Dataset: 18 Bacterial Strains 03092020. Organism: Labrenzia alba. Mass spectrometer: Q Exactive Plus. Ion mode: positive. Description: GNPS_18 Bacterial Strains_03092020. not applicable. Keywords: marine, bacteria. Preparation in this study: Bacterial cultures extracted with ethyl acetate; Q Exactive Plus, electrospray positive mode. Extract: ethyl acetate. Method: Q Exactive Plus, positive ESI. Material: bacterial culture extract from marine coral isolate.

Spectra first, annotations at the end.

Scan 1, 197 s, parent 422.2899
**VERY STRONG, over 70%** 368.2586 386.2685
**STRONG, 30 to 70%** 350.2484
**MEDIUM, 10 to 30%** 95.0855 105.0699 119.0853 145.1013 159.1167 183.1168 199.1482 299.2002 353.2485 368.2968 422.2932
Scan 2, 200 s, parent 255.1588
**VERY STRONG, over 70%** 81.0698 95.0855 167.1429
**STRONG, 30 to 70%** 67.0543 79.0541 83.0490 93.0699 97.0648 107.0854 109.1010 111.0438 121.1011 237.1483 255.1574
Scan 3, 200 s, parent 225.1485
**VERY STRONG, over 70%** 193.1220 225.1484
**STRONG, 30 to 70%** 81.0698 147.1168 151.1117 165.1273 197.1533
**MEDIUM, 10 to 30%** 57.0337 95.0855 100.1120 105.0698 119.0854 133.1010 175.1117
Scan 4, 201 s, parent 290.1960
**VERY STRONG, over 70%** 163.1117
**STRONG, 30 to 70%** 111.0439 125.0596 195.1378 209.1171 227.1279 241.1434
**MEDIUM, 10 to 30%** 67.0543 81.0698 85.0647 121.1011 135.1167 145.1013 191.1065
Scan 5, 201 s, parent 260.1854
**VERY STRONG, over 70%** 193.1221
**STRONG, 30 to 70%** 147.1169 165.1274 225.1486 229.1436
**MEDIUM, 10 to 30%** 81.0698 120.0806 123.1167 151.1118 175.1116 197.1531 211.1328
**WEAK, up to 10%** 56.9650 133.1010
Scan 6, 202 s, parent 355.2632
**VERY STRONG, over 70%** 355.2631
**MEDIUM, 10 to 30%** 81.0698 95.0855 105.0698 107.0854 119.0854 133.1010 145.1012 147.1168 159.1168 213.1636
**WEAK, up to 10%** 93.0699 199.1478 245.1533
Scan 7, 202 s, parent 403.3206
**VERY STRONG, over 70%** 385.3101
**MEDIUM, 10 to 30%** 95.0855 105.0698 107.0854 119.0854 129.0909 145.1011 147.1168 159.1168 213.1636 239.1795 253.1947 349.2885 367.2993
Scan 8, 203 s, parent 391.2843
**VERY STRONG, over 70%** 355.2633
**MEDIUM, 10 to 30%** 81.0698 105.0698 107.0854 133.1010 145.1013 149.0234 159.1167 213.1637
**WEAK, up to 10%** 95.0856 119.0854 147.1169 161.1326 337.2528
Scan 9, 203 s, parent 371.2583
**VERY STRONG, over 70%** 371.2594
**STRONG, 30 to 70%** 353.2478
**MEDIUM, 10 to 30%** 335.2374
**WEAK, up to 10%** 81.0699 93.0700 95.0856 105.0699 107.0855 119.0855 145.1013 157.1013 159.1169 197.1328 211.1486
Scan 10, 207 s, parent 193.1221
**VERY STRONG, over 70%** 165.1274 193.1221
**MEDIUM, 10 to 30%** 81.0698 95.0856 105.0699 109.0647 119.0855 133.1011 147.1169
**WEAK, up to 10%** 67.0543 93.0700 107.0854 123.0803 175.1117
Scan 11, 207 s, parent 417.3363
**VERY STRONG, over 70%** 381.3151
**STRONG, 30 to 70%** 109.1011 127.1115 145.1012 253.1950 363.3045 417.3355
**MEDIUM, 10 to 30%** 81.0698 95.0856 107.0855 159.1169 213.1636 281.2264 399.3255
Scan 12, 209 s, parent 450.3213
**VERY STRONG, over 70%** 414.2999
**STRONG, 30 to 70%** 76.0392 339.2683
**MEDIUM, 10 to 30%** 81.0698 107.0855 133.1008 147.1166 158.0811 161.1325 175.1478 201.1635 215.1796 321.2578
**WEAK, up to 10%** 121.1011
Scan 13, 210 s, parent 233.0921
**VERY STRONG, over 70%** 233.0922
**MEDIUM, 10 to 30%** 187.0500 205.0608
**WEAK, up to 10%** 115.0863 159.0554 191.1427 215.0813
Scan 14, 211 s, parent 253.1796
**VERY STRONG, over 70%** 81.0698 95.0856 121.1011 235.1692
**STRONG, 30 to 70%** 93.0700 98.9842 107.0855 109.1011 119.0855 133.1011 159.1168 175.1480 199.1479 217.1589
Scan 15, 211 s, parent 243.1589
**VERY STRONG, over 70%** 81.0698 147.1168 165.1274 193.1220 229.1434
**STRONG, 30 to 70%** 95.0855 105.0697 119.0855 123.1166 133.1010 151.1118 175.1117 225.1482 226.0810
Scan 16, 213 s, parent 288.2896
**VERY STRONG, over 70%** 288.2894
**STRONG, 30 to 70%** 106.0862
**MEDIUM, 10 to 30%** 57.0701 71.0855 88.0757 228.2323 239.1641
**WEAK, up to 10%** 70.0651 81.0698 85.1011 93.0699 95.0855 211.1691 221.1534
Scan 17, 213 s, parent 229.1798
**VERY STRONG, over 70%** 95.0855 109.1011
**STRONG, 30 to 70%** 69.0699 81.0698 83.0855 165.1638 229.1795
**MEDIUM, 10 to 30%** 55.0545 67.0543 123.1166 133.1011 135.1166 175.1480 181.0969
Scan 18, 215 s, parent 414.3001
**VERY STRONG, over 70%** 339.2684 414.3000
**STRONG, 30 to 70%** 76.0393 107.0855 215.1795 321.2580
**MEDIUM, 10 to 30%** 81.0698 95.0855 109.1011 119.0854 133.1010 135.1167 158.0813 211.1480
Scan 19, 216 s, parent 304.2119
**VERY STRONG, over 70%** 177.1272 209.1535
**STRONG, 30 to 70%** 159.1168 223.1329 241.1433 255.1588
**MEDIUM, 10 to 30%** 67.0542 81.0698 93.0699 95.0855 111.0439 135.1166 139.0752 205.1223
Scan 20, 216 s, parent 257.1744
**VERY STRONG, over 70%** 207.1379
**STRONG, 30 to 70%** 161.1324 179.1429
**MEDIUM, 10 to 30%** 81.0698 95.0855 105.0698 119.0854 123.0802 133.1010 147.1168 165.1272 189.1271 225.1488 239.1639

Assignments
1 (422.2899): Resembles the [M+H]+ spectrum of glycocholic acid (CC(CCC(=O)NCC(=O)O)C1CCC2C3C(O)CC4CC(O)CCC4(C)C3CC(O)C12C, m/z 466.3163); the precursor differs by -C2H4O. (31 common, 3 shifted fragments) So [M+H]+ of C24H39NO5. Treat the relationship as a lead only.
Assigned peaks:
  422.2932 C24H40NO5+ precursor
  386.2685 C24H36NO3+ loss of 2 H2O
  368.2586 C24H34NO2+ loss of 3 H2O
  199.1482 C15H19+
  183.1168 C14H15+
  159.1167 C12H15+
  145.1013 C11H13+
  119.0853 C9H11+
  105.0699 C8H9+
  95.0855 C7H11+
2 (255.1588): The ion is C14H23O4+.
Assigned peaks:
  255.1574 C14H23O4+ precursor
  237.1483 C14H21O3+ loss of H2O
  167.1429 C11H19O+ loss of C3H4O3
  121.1011 C9H13+ loss of C5H10O4
  111.0438 C6H7O2+ loss of C8H16O2
  109.1010 C8H13+ loss of C6H10O4
  107.0854 C8H11+ loss of C6H12O4
  97.0648 C6H9O+ loss of C8H14O3
  95.0855 C7H11+ loss of C7H12O4
  93.0699 C7H9+ loss of C7H14O4
  83.0490 C5H7O+ loss of C9H16O3
  81.0698 C6H9+ loss of C8H14O4
  79.0541 C6H7+ loss of C8H16O4
  67.0543 C5H7+ loss of C9H16O4
3 (225.1485): The ion is C13H21O3+.
Assigned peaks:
  225.1484 C13H21O3+ precursor
  197.1533 C12H21O2+ loss of CO
  193.1220 C12H17O2+ loss of CH4O
  175.1117 C12H15O+ loss of CH6O2
  165.1273 C11H17O+ loss of C2H4O2
  151.1117 C10H15O+ loss of C3H6O2
  147.1168 C11H15+ loss of C2H6O3
  133.1010 C10H13+ loss of C3H8O3
  119.0854 C9H11+ loss of C4H10O3
  105.0698 C8H9+ loss of C5H12O3
  95.0855 C7H11+ loss of C6H10O3
  81.0698 C6H9+ loss of C7H12O3
  57.0337 C3H5O+ loss of C10H16O2
Candidates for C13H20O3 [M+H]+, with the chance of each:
  Methyl jasmonate, CCC=CCC1C(=O)CCC1CC(=O)OC: 0.19
  something else: 0.81
4 (290.1960): Ion C14H28NO5+, likely [M+NH4]+ of C14H24O5; structure open. Estimated probability 0.97.
Assigned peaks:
  241.1434 C13H21O4+ loss of CH7NO
  227.1279 C12H19O4+ loss of C2H9NO
  209.1171 C12H17O3+ loss of C2H11NO2
  195.1378 C12H19O2+ loss of C2H9NO3
  191.1065 C12H15O2+ loss of C2H13NO3
  163.1117 C11H15O+ loss of C3H13NO4
  145.1013 C11H13+ loss of C3H15NO5
  135.1167 C10H15+ loss of C4H13NO5
  125.0596 C7H9O2+ loss of C7H19NO3
  121.1011 C9H13+ loss of C5H15NO5
  111.0439 C6H7O2+ loss of C8H21NO3
  85.0647 C5H9O+
  81.0698 C6H9+
  67.0543 C5H7+
Candidates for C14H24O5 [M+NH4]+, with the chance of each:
  dimethyl 6-oxododecanedioate, COC(=O)CCCCCC(=O)CCCCC(=O)OC: 0.10
  something else: 0.90
5 (260.1854): The ion is C13H26NO4+.
Assigned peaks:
  229.1436 C12H21O4+ loss of CH5N
  225.1486 C13H21O3+ loss of H2O + NH3
  211.1328 C12H19O3+ loss of CH7NO
  197.1531 C12H21O2+ loss of CH5NO2
  193.1221 C12H17O2+ loss of CH9NO2
  175.1116 C12H15O+ loss of CH11NO3
  165.1274 C11H17O+ loss of C2H9NO3
  151.1118 C10H15O+ loss of C3H11NO3
  147.1169 C11H15+ loss of C2H11NO4
  133.1010 C10H13+ loss of C3H13NO4
  123.1167 C9H15+ loss of C4H11NO4
  81.0698 C6H9+ loss of C7H17NO4
6 (355.2632): The ion is C24H35O2+. Class: Steroids and steroid derivatives. Possibly formed in the source. Estimated probability 1.00.
Assigned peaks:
  355.2631 C24H35O2+ precursor
  245.1533 C16H21O2+ loss of C8H14
  213.1636 C16H21+ loss of C8H14O2
  199.1478 C15H19+ loss of C9H16O2
  159.1168 C12H15+ loss of C12H20O2
  147.1168 C11H15+
  145.1012 C11H13+
  133.1010 C10H13+
  119.0854 C9H11+
  107.0854 C8H11+
  105.0698 C8H9+
  95.0855 C7H11+
  93.0699 C7H9+
  81.0698 C6H9+
7 (403.3206): The ion is C26H43O3+. Class: Steroids and steroid derivatives. Estimated probability 1.00.
Assigned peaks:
  385.3101 C26H41O2+ loss of H2O
  367.2993 C26H39O+ loss of 2 H2O
  349.2885 C26H37+ loss of 3 H2O
  213.1636 C16H21+ loss of C10H22O3
  159.1168 C12H15+
  147.1168 C11H15+
  145.1011 C11H13+
  129.0909 C7H13O2+
  119.0854 C9H11+
  107.0854 C8H11+
  105.0698 C8H9+
  95.0855 C7H11+
8 (391.2843): C24H40O5, seen as [M+H-H2O]+. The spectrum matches cholic acid, CC(CCC(=O)O)C1CCC2C3C(O)CC4CC(O)CCC4(C)C3CC(O)C12C (MSI level 2). Belongs to Lipids and lipid-like molecules > Steroids and steroid derivatives.
Assigned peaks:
  355.2633 C24H35O2+ loss of 2 H2O
  337.2528 C24H33O+ loss of 3 H2O
  213.1637 C16H21+ loss of C8H18O4
  161.1326 C12H17+
  159.1167 C12H15+
  149.0234 C8H5O3+
  147.1169 C11H15+
  145.1013 C11H13+
  133.1010 C10H13+
  119.0854 C9H11+
  107.0854 C8H11+
  105.0698 C8H9+
  95.0856 C7H11+
  81.0698 C6H9+
9 (371.2583): The ion is C24H35O3+. Class: Steroids and steroid derivatives. Estimated probability 1.00.
Assigned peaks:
  371.2594 C24H35O3+ precursor
  353.2478 C24H33O2+ loss of H2O
  335.2374 C24H31O+ loss of 2 H2O
  211.1486 C16H19+ loss of C8H16O3
  197.1328 C15H17+ loss of C9H18O3
  159.1169 C12H15+
  157.1013 C12H13+
  145.1013 C11H13+
  119.0855 C9H11+
  107.0855 C8H11+
  105.0699 C8H9+
  95.0856 C7H11+
  93.0700 C7H9+
  81.0699 C6H9+
10 (193.1221): The ion is C12H17O2+.
Assigned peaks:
  193.1221 C12H17O2+ precursor
  175.1117 C12H15O+ loss of H2O
  165.1274 C11H17O+ loss of CO
  147.1169 C11H15+ loss of CH2O2
  133.1011 C10H13+ loss of C2H4O2
  123.0803 C8H11O+ loss of C4H6O
  119.0855 C9H11+ loss of C3H6O2
  109.0647 C7H9O+ loss of C5H8O
  107.0854 C8H11+ loss of C4H6O2
  105.0699 C8H9+ loss of C4H8O2
  95.0856 C7H11+ loss of C5H6O2
  93.0700 C7H9+ loss of C5H8O2
  81.0698 C6H9+ loss of C6H8O2
  67.0543 C5H7+ loss of C7H10O2
11 (417.3363): The ion is C27H45O3+. Class: Steroids and steroid derivatives. Estimated probability 1.00.
Assigned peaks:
  417.3355 C27H45O3+ precursor
  399.3255 C27H43O2+ loss of H2O
  381.3151 C27H41O+ loss of 2 H2O
  363.3045 C27H39+ loss of 3 H2O
  213.1636 C16H21+
  159.1169 C12H15+
  145.1012 C11H13+
  127.1115 C8H15O+
  109.1011 C8H13+
  107.0855 C8H11+
  95.0856 C7H11+
  81.0698 C6H9+
12 (450.3213): Putatively Glycoursodeoxycholic acid (C26H43NO5, [M+H]+): CC(CCC(=O)NCC(=O)O)C1CCC2C3C(O)CC4CC(O)CCC4(C)C3CCC12C Could also be glycodeoxycholic acid (CC(CCC(=O)NCC(=O)O)C1CCC2C3CCC4CC(O)CCC4(C)C3CC(O)C12C). Compound class: Lipids and lipid-like molecules / Steroids and steroid derivatives.
Assigned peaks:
  414.2999 C26H40NO3+ loss of 2 H2O
  339.2683 C24H35O+ loss of C2H9NO4
  321.2578 C24H33+ loss of C2H11NO5
  215.1796 C16H23+
  201.1635 C15H21+
  175.1478 C13H19+
  161.1325 C12H17+
  158.0811 C7H12NO3+
  147.1166 C11H15+
  133.1008 C10H13+
  121.1011 C9H13+
  107.0855 C8H11+
  81.0698 C6H9+
  76.0392 C2H6NO2+
13 (233.0921): C12H12N2O3, seen as [M+H]+; assigned to nalidixic acid, CCn1cc(C(=O)O)c(=O)c2ccc(C)nc21. Class: Diazanaphthalenes. Estimated probability 0.93.
Assigned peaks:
  233.0922 C12H13N2O3+ precursor
  215.0813 C12H11N2O2+ loss of H2O
  205.0608 C10H9N2O3+ loss of C2H4
  187.0500 C10H7N2O2+ loss of C2H6O
  159.0554 C9H7N2O+ loss of C3H6O2
Candidates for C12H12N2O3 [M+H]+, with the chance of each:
  nalidixic acid, CCn1cc(C(=O)O)c(=O)c2ccc(C)nc21: 0.93
  something else: 0.07
14 (253.1796): Ion C15H25O3+, likely [M+H]+ of C15H24O3; structure open.
Assigned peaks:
  235.1692 C15H23O2+ loss of H2O
  217.1589 C15H21O+ loss of 2 H2O
  199.1479 C15H19+ loss of 3 H2O
  175.1480 C13H19+ loss of C2H6O3
  159.1168 C12H15+ loss of C3H10O3
  133.1011 C10H13+ loss of C5H12O3
  121.1011 C9H13+ loss of C6H12O3
  119.0855 C9H11+ loss of C6H14O3
  109.1011 C8H13+ loss of C7H12O3
  107.0855 C8H11+ loss of C7H14O3
  95.0856 C7H11+ loss of C8H14O3
  93.0700 C7H9+ loss of C8H16O3
  81.0698 C6H9+ loss of C9H16O3
Candidates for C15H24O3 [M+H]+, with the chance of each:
  tricinonoic acid, C=C(C=CC(CCC(C)=O)C(C)C)CCC(=O)O: 0.15
  7-methylidene-10-oxo-4-propan-2-ylundec-5-enoic acid, C=C(C=CC(CCC(=O)O)C(C)C)CCC(C)=O: 0.08
  something else: 0.77
15 (243.1589): The ion is C13H23O4+.
Assigned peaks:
  229.1434 C12H21O4+ loss of CH2
  225.1482 C13H21O3+ loss of H2O
  193.1220 C12H17O2+ loss of CH6O2
  175.1117 C12H15O+ loss of CH8O3
  165.1274 C11H17O+ loss of C2H6O3
  151.1118 C10H15O+ loss of C3H8O3
  147.1168 C11H15+ loss of C2H8O4
  133.1010 C10H13+ loss of C3H10O4
  123.1166 C9H15+ loss of C4H8O4
  119.0855 C9H11+ loss of C4H12O4
  105.0697 C8H9+ loss of C5H14O4
  95.0855 C7H11+ loss of C6H12O4
  81.0698 C6H9+ loss of C7H14O4
16 (288.2896): The ion is C17H38NO2+.
Assigned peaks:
  288.2894 C17H38NO2+ precursor
  228.2323 C14H30NO+ loss of C3H8O
  95.0855 C7H11+ loss of C10H27NO2
  93.0699 C7H9+ loss of C10H29NO2
  85.1011 C6H13+
  81.0698 C6H9+
  71.0855 C5H11+
  57.0701 C4H9+
17 (229.1798): Level 3: related to the [M+H-H2O]+ ion of Dodecanedioic acid, O=C(O)CCCCCCCCCCC(=O)O, with +CH4 (+16.0313 Da). 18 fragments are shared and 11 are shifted. That gives C13H25O3+. The link is tentative.
Assigned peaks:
  229.1795 C13H25O3+ precursor
  175.1480 C13H19+ loss of 3 H2O
  165.1638 C12H21+ loss of CH2O2 + H2O
  135.1166 C10H15+ loss of C3H10O3
  133.1011 C10H13+ loss of C3H12O3
  123.1166 C9H15+ loss of C4H10O3
  109.1011 C8H13+ loss of C5H12O3
  95.0855 C7H11+ loss of C6H14O3
  83.0855 C6H11+ loss of C7H14O3
  81.0698 C6H9+ loss of C7H16O3
  69.0699 C5H9+ loss of C8H16O3
  67.0543 C5H7+ loss of C8H18O3
  55.0545 C4H7+ loss of C9H18O3
18 (414.3001): The ion is C26H40NO3+. Class: Steroids and steroid derivatives.
Assigned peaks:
  414.3000 C26H40NO3+ precursor
  339.2684 C24H35O+ loss of C2H5NO2
  321.2580 C24H33+ loss of C2H7NO3
  215.1795 C16H23+ loss of C10H17NO3
  211.1480 C16H19+
  158.0813 C7H12NO3+
  135.1167 C10H15+
  133.1010 C10H13+
  119.0854 C9H11+
  109.1011 C8H13+
  107.0855 C8H11+
  95.0855 C7H11+
  81.0698 C6H9+
  76.0393 C2H6NO2+
19 (304.2119): Ion C15H30NO5+, likely [M+NH4]+ of C15H26O5; structure open. Estimated probability 0.98.
Assigned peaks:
  255.1588 C14H23O4+ loss of CH7NO
  241.1433 C13H21O4+ loss of C2H9NO
  223.1329 C13H19O3+ loss of C2H11NO2
  209.1535 C13H21O2+ loss of C2H9NO3
  205.1223 C13H17O2+ loss of C2H13NO3
  177.1272 C12H17O+ loss of C3H13NO4
  159.1168 C12H15+ loss of C3H15NO5
  139.0752 C8H11O2+ loss of C7H19NO3
  135.1166 C10H15+ loss of C5H15NO5
  111.0439 C6H7O2+ loss of C9H23NO3
  95.0855 C7H11+
  93.0699 C7H9+
  81.0698 C6H9+
  67.0542 C5H7+
20 (257.1744): Ion C14H25O4+, likely [M+H]+ of C14H24O4; structure open.
Assigned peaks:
  239.1639 C14H23O3+ loss of H2O
  225.1488 C13H21O3+ loss of CH4O
  207.1379 C13H19O2+ loss of CH6O2
  189.1271 C13H17O+ loss of CH8O3
  179.1429 C12H19O+ loss of C2H6O3
  165.1272 C11H17O+ loss of C3H8O3
  161.1324 C12H17+ loss of C2H8O4
  147.1168 C11H15+ loss of C3H10O4
  133.1010 C10H13+ loss of C4H12O4
  123.0802 C8H11O+ loss of C6H14O3
  119.0854 C9H11+ loss of C5H14O4
  105.0698 C8H9+ loss of C6H16O4
  95.0855 C7H11+ loss of C7H14O4
  81.0698 C6H9+ loss of C8H16O4
